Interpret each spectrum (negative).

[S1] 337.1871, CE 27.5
71.014: 100.0 (C3H3O2-)
101.024: 78.3 (C4H5O3-)
59.014: 76.9 (C2H3O2-)
191.056: 73.7 (C7H11O6-)
337.187: 50.0 (precursor)
85.030: 48.1 (C4H5O2-)
113.025: 40.3 (C5H5O3-)
161.046: 34.9 (C6H9O5-)
73.030: 32.2 (C3H5O2-)
89.025: 29.7 (C3H5O3-)
93.035: 17.3 (C6H5O-)
83.014: 17.1 (C4H3O2-)
99.009: 13.1 (C4H3O3-)
87.009: 11.1 (C3H3O3-)
Result: The ion is C15H29O8-.

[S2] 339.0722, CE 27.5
177.019: 100.0 (C9H5O4-)
59.014: 9.1
339.073: 9.1 (precursor)
133.030: 8.9 (C8H5O2-)
178.023: 4.6
105.035: 3.9 (C7H5O-)
89.040: 2.2 (C7H5-)
176.012: 1.8
149.024: 1.1 (C8H5O3-)
Result: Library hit: Esculin; C15H16O9; [M-H]-; O=c1ccc2cc(OC3OC(CO)C(O)C(O)C3O)c(O)cc2o1. Alternative with the same formula: Cichoriin (O=c1ccc2cc(O)c(OC3OC(CO)C(O)C(O)C3O)cc2o1). Class: Phenylpropanoids and polyketides / Coumarins and derivatives.

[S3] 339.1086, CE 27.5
174.017: 100.0 (C6H6O6-•)
339.109: 85.3 (precursor)
113.996: 21.1 (C4H2O4-•)
279.088: 14.0 (C14H15O6-)
115.004: 8.9 (C4H3O4-)
87.045: 8.2 (C4H7O2-)
87.009: 8.0 (C3H3O3-)
223.098: 6.2 (C12H15O4-)
175.023: 5.1
59.014: 3.8
251.092: 3.3
115.040: 3.1
83.014: 2.4
71.014: 2.3
Result: The ion is C16H19O8-.

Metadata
Source given for the study: Callistemon rigidus
Mass spectrometer: Q Exactive
Study: Reference metabolome of Callistemon rigidus, several tissues, redundant spectra removed
